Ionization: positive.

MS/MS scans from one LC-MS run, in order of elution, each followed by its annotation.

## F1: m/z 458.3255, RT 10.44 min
>70%: 458.3260 [C28H44NO4+ (precursor)]
30-70%: 112.1118 [C7H14N+], 154.1222 [C9H16NO+]
<10%: 81.0698 [C6H9+], 93.0695 [C7H9+], 95.0852 [C7H11+], 308.2214 [C18H30NO3+ loss of C10H14O]
ID: Ion C28H44NO4+, likely [M+H]+ of C28H43NO4; structure open. (p = 0.73)

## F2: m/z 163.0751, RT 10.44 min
>70%: 105.0332 [C7H5O+ loss of C3H6O]
30-70%: 163.0749 [C10H11O2+ (precursor)]
<10%: 107.0852 [C8H11+ loss of C2O2]
ID: The ion is C10H11O2+. (p = 1.00)

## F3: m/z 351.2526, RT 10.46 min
>70%: 109.1010 [C8H13+]
30-70%: 81.0698 [C6H9+], 93.0697 [C7H9+], 95.0854 [C7H11+], 107.0852 [C8H11+], 121.1007, 123.1165 [C9H15+], 145.1010, 163.1117 [C11H15O+ loss of C10H20O3], 181.1221 [C11H17O2+ loss of C10H18O2], 191.1063 [C12H15O2+ loss of C9H20O2], 333.2415 [C21H33O3+ loss of H2O], 351.2489 [C21H35O4+ (precursor)]
10-30%: 83.0491 [C5H7O+], 85.0647 [C5H9O+], 95.0489 [C6H7O+], 97.0647 [C6H9O+], 97.1009 [C7H13+], 105.0697 [C8H9+], 109.0646 [C7H9O+], 111.0801 [C7H11O+], 119.0852 [C9H11+], 133.1007, 135.1165 [C10H15+], 137.0957 [C9H13O+], 147.1163 [C11H15+], 159.1165 [C12H15+ loss of C9H20O4], 161.1321 [C12H17+ loss of C9H18O4], 173.1317 [C13H17+ loss of C8H18O4], 201.1629 [C15H21+ loss of C6H14O4], 202.1676, 209.1167 [C12H17O3+ loss of C9H18O], 227.1269 [C12H19O4+ loss of C9H16], 265.1788 [C16H25O3+ loss of C5H10O], 291.1718, 315.2308 [C21H31O2+ loss of 2 H2O]
ID: Ion C21H35O4+, likely [M+H]+ of C21H34O4; structure open. (p = 0.86)

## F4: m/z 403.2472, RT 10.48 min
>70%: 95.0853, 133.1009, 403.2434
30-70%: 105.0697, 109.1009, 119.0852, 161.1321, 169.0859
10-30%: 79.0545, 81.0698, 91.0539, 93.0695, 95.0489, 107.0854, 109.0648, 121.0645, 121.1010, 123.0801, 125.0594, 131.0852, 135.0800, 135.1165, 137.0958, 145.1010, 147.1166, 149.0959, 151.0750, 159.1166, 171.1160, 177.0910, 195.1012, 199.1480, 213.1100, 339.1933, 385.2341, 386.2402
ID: Unknown.

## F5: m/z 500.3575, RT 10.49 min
>70%: 143.0700 [C7H11O3+], 433.2938 [C26H41O5+ loss of CH9NO2]
30-70%: 420.2792
10-30%: 81.0698 [C6H9+], 83.0493 [C5H7O+], 93.0698 [C7H9+], 95.0853 [C7H11+], 97.0646 [C6H9O+], 107.0852 [C8H11+], 109.1011 [C8H13+], 119.0854 [C9H11+], 121.1011, 133.1011, 135.1165 [C10H15+], 175.1479 [C13H19+]
<10%: 79.0542 [C6H7+], 91.0540 [C7H7+], 105.0696 [C8H9+], 123.0801 [C8H11O+], 125.0597 [C7H9O2+], 135.0801 [C9H11O+], 137.0958 [C9H13O+], 145.1008, 147.1164 [C11H15+], 149.0959 [C10H13O+], 149.1324 [C11H17+], 151.1115 [C10H15O+], 157.1009 [C12H13+], 159.1169 [C12H15+], 161.1323 [C12H17+], 163.1470 [C12H19+], 175.1118 [C12H15O+], 187.1477 [C14H19+], 273.2198 [C19H29O+], 291.2319 [C19H31O2+], 415.2841 [C26H39O4+ loss of CH11NO3]
ID: Ion C27H50NO7+, likely [M+NH4]+ of C27H46O7; structure open. (p = 0.96)

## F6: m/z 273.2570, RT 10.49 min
>70%: 163.1477 [C12H19+ loss of C8H14], 255.1738
30-70%: 81.0698 [C6H9+ loss of C14H24], 95.0853 [C7H11+ loss of C13H22], 107.0853 [C8H11+ loss of C12H22], 109.1009 [C8H13+ loss of C12H20], 121.1010, 149.1322 [C11H17+ loss of C9H16], 273.2568 [C20H33+ (precursor)]
10-30%: 83.0855 [C6H11+ loss of C14H22], 93.0697 [C7H9+ loss of C13H24], 97.1010 [C7H13+ loss of C13H20], 105.0695 [C8H9+ loss of C12H24], 109.0646, 119.0856 [C9H11+ loss of C11H22], 123.1163 [C9H15+ loss of C11H18], 131.0854 [C10H11+ loss of C10H22], 133.1008, 135.1167 [C10H15+ loss of C10H18], 143.0853, 145.1009, 147.1160 [C11H15+ loss of C9H18], 157.1012, 159.0802, 159.1167 [C12H15+ loss of C8H18], 161.1323 [C12H17+ loss of C8H16], 171.1165, 173.1318 [C13H17+ loss of C7H16], 177.1637 [C13H21+ loss of C7H12], 185.1322, 191.1787 [C14H23+ loss of C6H10], 213.1273, 215.1429, 217.1945 [C16H25+ loss of C4H8], 227.1793, 255.2103
ID: The ion is C20H33+. (p = 1.00)

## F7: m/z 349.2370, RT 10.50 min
>70%: 349.2367 [C21H33O4+ (precursor)]
10-30%: 83.0855 [C6H11+], 93.0697 [C7H9+], 95.0853 [C7H11+], 107.0853 [C8H11+], 109.0645 [C7H9O+], 119.0853 [C9H11+], 133.1009, 135.0801 [C9H11O+], 163.1114 [C11H15O+ loss of C10H18O3], 177.1270 [C12H17O+ loss of C9H16O3], 191.1062 [C12H15O2+ loss of C9H18O2], 317.2101 [C20H29O3+ loss of CH4O], 331.2260 [C21H31O3+ loss of H2O]
<10%: 81.0698 [C6H9+], 85.0647 [C5H9O+], 97.0646 [C6H9O+], 105.0697 [C8H9+], 109.1011 [C8H13+], 111.0803 [C7H11O+], 121.0644 [C8H9O+], 121.1010, 123.0802 [C8H11O+], 131.0855 [C10H11+], 145.1009, 147.1164 [C11H15+], 149.0958 [C10H13O+], 157.1008 [C12H13+ loss of C9H20O4], 159.1164 [C12H15+ loss of C9H18O4], 161.0958 [C11H13O+ loss of C10H20O3], 165.1271 [C11H17O+ loss of C10H16O3], 175.1110 [C12H15O+ loss of C9H18O3], 179.1064 [C11H15O2+ loss of C10H18O2], 189.1270 [C13H17O+ loss of C8H16O3], 220.1454 [C14H20O2+•], 299.1994 [C20H27O2+ loss of CH6O2]
ID: The ion is C21H33O4+. (p = 1.00)

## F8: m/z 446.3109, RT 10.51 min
>70%: 231.2101 [C17H27+], 309.2411 [C19H33O3+ loss of C4H11NO4]
30-70%: 81.0698 [C6H9+], 95.0853 [C7H11+], 121.1009, 133.1007, 135.1165 [C10H15+], 147.1164 [C11H15+]
10-30%: 79.0543 [C6H7+], 85.0646 [C5H9O+], 93.0696 [C7H9+], 99.0801 [C6H11O+], 105.0697 [C8H9+], 107.0852 [C8H11+], 109.1008 [C8H13+], 119.0854 [C9H11+], 123.1163 [C9H15+], 131.0853 [C10H11+], 145.1007, 149.1322 [C11H17+], 159.1164 [C12H15+], 161.1324 [C12H17+], 175.1477 [C13H19+], 191.1788 [C14H23+], 267.2312 [C17H31O2+ loss of C6H13NO5], 369.2629 [C21H37O5+ loss of C2H7NO2], 393.2788, 405.2034, 411.2890
<10%: 83.0856 [C6H11+], 91.0540 [C7H7+], 95.0489 [C6H7O+], 97.0646 [C6H9O+], 113.0959 [C7H13O+], 137.1321 [C10H17+], 171.1176
ID: The ion is C23H44NO7+. Another ion of the same compound would help confirm this. (p = 0.91)

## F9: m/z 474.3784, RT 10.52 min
>70%: 474.3782 [C26H52NO6+ (precursor)]
30-70%: 236.1489 [C10H22NO5+]
<10%: 81.0698 [C6H9+], 83.0854 [C6H11+], 93.0697 [C7H9+], 95.0489 [C6H7O+], 95.0854 [C7H11+], 97.1011 [C7H13+], 100.1117 [C6H14N+], 104.1070, 105.0696 [C8H9+], 107.0852 [C8H11+], 109.1007 [C8H13+], 119.0853 [C9H11+], 121.0643 [C8H9O+], 121.1009, 123.1166 [C9H15+], 125.0957 [C8H13O+], 131.0850 [C10H11+], 133.1006, 135.0802 [C9H11O+], 135.1163 [C10H15+], 137.0957 [C9H13O+], 144.1018 [C7H14NO2+], 145.1010, 149.0960 [C10H13O+], 149.1323 [C11H17+], 159.1166 [C12H15+], 161.1322 [C12H17+], 162.1121 [C7H16NO3+], 169.1005 [C13H13+], 175.1474 [C13H19+], 199.1481 [C15H19+], 393.2779, 421.3141, 456.3684 [C26H50NO5+ loss of H2O]
ID: Lipid: LDGTS 16:0 (C26H51NO6, [M+H]+).

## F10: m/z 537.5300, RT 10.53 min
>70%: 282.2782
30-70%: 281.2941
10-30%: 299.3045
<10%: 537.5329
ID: Unknown.

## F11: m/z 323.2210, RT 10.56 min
>70%: 139.1114 [C9H15O+ loss of C10H16O3], 161.1321 [C12H17+ loss of C7H14O4]
30-70%: 81.0698 [C6H9+], 93.0698 [C7H9+], 95.0853 [C7H11+], 107.0852 [C8H11+], 109.0645 [C7H9O+], 109.1011 [C8H13+], 119.0851 [C9H11+], 121.1009, 123.1165 [C9H15+], 161.0958 [C11H13O+ loss of C8H18O3], 179.1425 [C12H19O+ loss of C7H12O3], 287.1995 [C19H27O2+ loss of 2 H2O], 305.2103 [C19H29O3+ loss of H2O], 323.2256
10-30%: 85.0647 [C5H9O+], 97.1011 [C7H13+], 99.0804 [C6H11O+], 105.0697 [C8H9+], 111.0439 [C6H7O2+], 125.0960 [C8H13O+ loss of C11H18O3], 133.1007, 135.1164 [C10H15+ loss of C9H16O4], 145.1008, 147.1167 [C11H15+ loss of C8H16O4], 149.1322 [C11H17+ loss of C8H14O4], 151.1116 [C10H15O+ loss of C9H16O3], 151.1479 [C11H19+ loss of C8H12O4], 159.1163 [C12H15+ loss of C7H16O4], 163.1479 [C12H19+ loss of C7H12O4], 173.1324 [C13H17+ loss of C6H14O4], 183.1013 [C10H15O3+ loss of C9H16O], 187.1477 [C14H19+ loss of C5H12O4], 189.1269 [C13H17O+ loss of C6H14O3], 305.2467
ID: The ion is C19H31O4+. (p = 1.00)

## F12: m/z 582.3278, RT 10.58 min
>70%: 89.0595 [C4H9O2+], 485.3462 [C27H49O7+ loss of H3NO3S], 533.2737
30-70%: 121.0645 [C8H9O+], 133.0856, 165.0905 [C10H13O2+], 291.2309 [C19H31O2+], 359.2059 [C18H31O7+]
10-30%: 81.0335 [C5H5O+], 81.0701 [C6H9+], 85.1010 [C6H13+], 93.0697 [C7H9+], 95.0854 [C7H11+], 105.0697 [C8H9+], 107.0854 [C8H11+], 109.0646 [C7H9O+], 109.1010 [C8H13+], 119.0852 [C9H11+], 121.1008, 123.0801 [C8H11O+], 145.1010, 147.0802 [C10H11O+], 153.0906 [C9H13O2+], 157.1006 [C12H13+], 159.1163 [C12H15+], 173.1322 [C13H17+], 177.1118 [C8H17O4+], 209.1167 [C12H17O3+], 221.1166 [C13H17O3+], 247.2048 [C17H27O+], 282.2780 [C18H36NO+], 439.2472, 457.2578, 490.3419, 502.3766, 515.2630
ID: The ion is C27H52NO10S+. (p = 0.99)

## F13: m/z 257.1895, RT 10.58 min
>70%: 145.1009, 183.1165 [C14H15+ loss of C4H10O], 199.1477 [C15H19+ loss of C3H6O], 257.1887 [C18H25O+ (precursor)]
30-70%: 143.0853 [C11H11+ loss of C7H14O], 157.1010 [C12H13+ loss of C6H12O], 159.1165 [C12H15+ loss of C6H10O], 173.1321 [C13H17+ loss of C5H8O], 239.1788 [C18H23+ loss of H2O]
10-30%: 81.0699 [C6H9+ loss of C12H16O], 85.0647 [C5H9O+ loss of C13H16], 93.0699 [C7H9+ loss of C11H16O], 95.0853 [C7H11+ loss of C11H14O], 105.0694 [C8H9+ loss of C10H16O], 107.0851 [C8H11+ loss of C10H14O], 109.1008 [C8H13+ loss of C10H12O], 119.0854 [C9H11+ loss of C9H14O], 121.1008, 131.0854 [C10H11+ loss of C8H14O], 133.1008, 135.0799 [C9H11O+ loss of C9H14], 169.1006 [C13H13+ loss of C5H12O], 171.1165 [C13H15+ loss of C5H10O], 187.1472 [C14H19+ loss of C4H6O], 197.1321 [C15H17+ loss of C3H8O], 201.1269 [C14H17O+ loss of C4H8]
<10%: 83.0853 [C6H11+ loss of C12H14O], 91.0537 [C7H7+ loss of C11H18O], 99.0800 [C6H11O+ loss of C12H14], 155.0851 [C12H11+ loss of C6H14O], 161.0952 [C11H13O+ loss of C7H12], 161.1317 [C12H17+ loss of C6H8O], 187.1114 [C13H15O+ loss of C5H10], 211.1473 [C16H19+ loss of C2H6O], 213.1628 [C16H21+ loss of C2H4O], 215.1785 [C16H23+ loss of C2H2O]
ID: The ion is C18H25O+. Class: Prenol lipids. (p = 1.00)

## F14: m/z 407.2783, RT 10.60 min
>70%: 109.1009 [C8H13+], 371.2570 [C24H35O3+ loss of 2 H2O]
30-70%: 81.0699 [C6H9+], 83.0491 [C5H7O+], 93.0697 [C7H9+], 95.0852 [C7H11+], 105.0698 [C8H9+], 107.0852 [C8H11+], 119.0846 [C9H11+], 121.1009, 123.1164 [C9H15+], 133.1008, 135.1165 [C10H15+], 147.0803, 159.1165 [C12H15+], 187.1112 [C13H15O+], 303.1935
10-30%: 83.0855 [C6H11+], 85.0647 [C5H9O+], 95.0489, 109.0645, 111.0802 [C7H11O+], 123.0802, 125.0960 [C8H13O+], 131.0852 [C10H11+], 133.0644, 135.0802, 145.1008, 147.1161 [C11H15+], 149.1326 [C11H17+], 151.1112 [C10H15O+], 161.1323 [C12H17+], 173.1326 [C13H17+], 193.1583 [C13H21O+], 211.1111, 229.1215
ID: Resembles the [M+H-H2O]+ spectrum of a known compound (CC1CCC2(CO)C(C(=O)O)=CCCC2C1(C)CCC(CO)CCO, m/z 337.2373); the precursor differs by +C4H6O. That gives C24H39O5+. The scaffold is a hypothesis.

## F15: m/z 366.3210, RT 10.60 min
>70%: 89.0595, 195.1222 [C8H19O5+ loss of C11H25N]
30-70%: 133.0856
10-30%: 85.1011 [C6H13+], 151.0962 [C6H15O4+], 177.1117, 349.2947 [C19H41O5+ loss of NH3]
<10%: 107.0701 [C4H11O3+], 209.1378 [C9H21O5+ loss of C10H23N]
ID: Ion C19H44NO5+, likely [M+NH4]+ of C19H40O5; structure open. Class: Organooxygen compounds. (p = 0.99).
Structure candidates for C19H40O5 [M+NH4]+, most likely first: 2-[2-[2-(2-undecoxyethoxy)ethoxy]ethoxy]ethanol, CCCCCCCCCCCOCCOCCOCCOCCO, p=0.49; something else, p=0.51

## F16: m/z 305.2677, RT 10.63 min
>70%: 89.0595
30-70%: 151.0961 [C6H15O4+ loss of C11H22]
10-30%: 85.1011 [C6H13+], 133.0856
<10%: 107.0700 [C4H11O3+ loss of C13H26O]
ID: The ion is C17H37O4+. Class: Organooxygen compounds. (p = 1.00)

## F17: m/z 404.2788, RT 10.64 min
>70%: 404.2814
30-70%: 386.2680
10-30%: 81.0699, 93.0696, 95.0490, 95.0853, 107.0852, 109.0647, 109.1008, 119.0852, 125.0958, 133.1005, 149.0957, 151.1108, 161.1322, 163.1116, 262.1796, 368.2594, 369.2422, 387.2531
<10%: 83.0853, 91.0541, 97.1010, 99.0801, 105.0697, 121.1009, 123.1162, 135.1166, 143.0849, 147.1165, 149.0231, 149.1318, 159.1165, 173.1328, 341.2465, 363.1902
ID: No annotation.

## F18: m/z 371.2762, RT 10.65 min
>70%: 371.2749 [C19H40NaO5+ (precursor)]
10-30%: 81.0698 [C6H9+], 93.0696 [C7H9+], 95.0854 [C7H11+], 107.0852 [C8H11+], 109.1009 [C8H13+], 121.0646 [C8H9O+], 121.1008, 228.1314
<10%: 83.0856 [C6H11+], 85.0648 [C5H9O+], 85.1011 [C6H13+], 89.0596, 91.0541 [C7H7+], 95.0488 [C6H7O+], 97.1012 [C7H13+], 105.0696 [C8H9+], 109.0645 [C7H9O+], 119.0852 [C9H11+], 122.0678, 123.1166 [C9H15+], 131.0850 [C10H11+], 133.0854, 133.1011, 135.1165 [C10H15+], 145.1010, 147.1167 [C11H15+], 157.1013, 159.1167 [C12H15+], 161.1323 [C12H17+], 165.0904, 166.0939, 173.1320 [C13H17+ loss of C6H23NaO5], 227.1264, 336.2975, 353.2480
ID: Ion C19H40NaO5+, likely [M+Na]+ of C19H40O5; structure open. Class: Organooxygen compounds. Another ion of the same compound would help confirm this. (p = 0.92)
